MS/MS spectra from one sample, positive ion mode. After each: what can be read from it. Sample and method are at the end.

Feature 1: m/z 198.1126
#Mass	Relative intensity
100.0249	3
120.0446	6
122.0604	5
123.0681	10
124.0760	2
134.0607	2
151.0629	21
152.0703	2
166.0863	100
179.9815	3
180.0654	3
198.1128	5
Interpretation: Ion C10H16NO3+, likely [M+H]+ of C10H15NO3; structure open. RT = 1.3 min.
Assigned peaks: 120.0446 C7H6NO+ (loss of C3H10O2); 122.0604 C7H8NO+ (loss of C3H8O2); 151.0629 C8H9NO2+•; 166.0863 C9H12NO2+ (loss of CH4O); 198.1128 C10H16NO3+ precursor

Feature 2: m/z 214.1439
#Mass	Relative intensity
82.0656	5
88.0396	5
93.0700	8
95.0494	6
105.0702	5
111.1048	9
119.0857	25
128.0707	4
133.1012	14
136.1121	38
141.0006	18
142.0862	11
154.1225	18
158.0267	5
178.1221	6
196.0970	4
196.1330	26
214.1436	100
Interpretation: Ion formula C11H20NO3+; adduct and structure open. RT = 1.4 min.
Assigned peaks: 82.0656 C5H8N+; 88.0396 C3H6NO2+; 93.0700 C7H9+; 95.0494 C6H7O+; 105.0702 C8H9+; 119.0857 C9H11+ (loss of C2H9NO3); 128.0707 C6H10NO2+ (loss of C5H10O); 133.1012 C10H13+ (loss of CH7NO3); 136.1121 C9H14N+ (loss of C2H6O3); 142.0862 C7H12NO2+ (loss of C4H8O); 154.1225 C9H16NO+ (loss of C2H4O2); 178.1221 C11H16NO+ (loss of 2 H2O); 196.1330 C11H18NO2+ (loss of H2O); 214.1436 C11H20NO3+ precursor

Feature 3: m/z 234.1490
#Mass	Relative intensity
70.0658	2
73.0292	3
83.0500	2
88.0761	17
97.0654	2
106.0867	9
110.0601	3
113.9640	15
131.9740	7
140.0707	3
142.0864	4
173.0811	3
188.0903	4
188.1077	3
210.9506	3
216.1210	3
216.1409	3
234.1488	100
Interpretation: Ion formula C14H20NO2+; adduct and structure open. RT = 1.4 min.
Assigned peaks: 70.0658 C4H8N+; 73.0292 C3H5O2+; 83.0500 C5H7O+; 88.0761 C4H10NO+; 97.0654 C6H9O+; 106.0867 C4H12NO2+; 110.0601 C6H8NO+; 140.0707 C7H10NO2+ (loss of C7H10); 142.0864 C7H12NO2+ (loss of C7H8); 188.1077 C12H14NO+ (loss of C2H6O); 234.1488 C14H20NO2+ precursor

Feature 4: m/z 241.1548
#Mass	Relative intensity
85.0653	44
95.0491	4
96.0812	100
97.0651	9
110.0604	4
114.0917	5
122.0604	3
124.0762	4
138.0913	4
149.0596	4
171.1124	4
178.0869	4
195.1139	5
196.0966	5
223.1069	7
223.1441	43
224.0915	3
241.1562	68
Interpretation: Ion formula C12H21N2O3+; adduct and structure open. RT = 1.4 min.
Assigned peaks: 85.0653 C5H9O+; 96.0812 C6H10N+; 97.0651 C6H9O+; 114.0917 C6H12NO+; 195.1139 C10H15N2O2+ (loss of C2H6O); 196.0966 C10H14NO3+ (loss of C2H7N); 223.1441 C12H19N2O2+ (loss of H2O); 241.1562 C12H21N2O3+ precursor

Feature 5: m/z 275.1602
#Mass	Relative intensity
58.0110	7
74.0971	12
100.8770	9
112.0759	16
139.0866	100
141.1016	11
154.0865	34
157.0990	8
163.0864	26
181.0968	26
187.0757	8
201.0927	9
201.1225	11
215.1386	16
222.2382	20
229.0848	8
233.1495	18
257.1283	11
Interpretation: Ion formula C12H23N2O5+; adduct and structure open. RT = 1.4 min.
Assigned peaks: 74.0971 C4H12N+; 112.0759 C6H10NO+; 139.0866 C7H11N2O+; 141.1016 C7H13N2O+; 154.0865 C8H12NO2+; 163.0864 C9H11N2O+; 181.0968 C9H13N2O2+ (loss of C3H10O3); 215.1386 C10H19N2O3+ (loss of C2H4O2); 233.1495 C10H21N2O4+ (loss of C2H2O)

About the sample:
Source given for the study: environmental samples
Instrument: Q Exactive
Sample: method: LC-MS/MS positive mode, Q Exactive; material: seawater dissolved organic matter (PPL extract); setting: shipboard incubation experiment
Study: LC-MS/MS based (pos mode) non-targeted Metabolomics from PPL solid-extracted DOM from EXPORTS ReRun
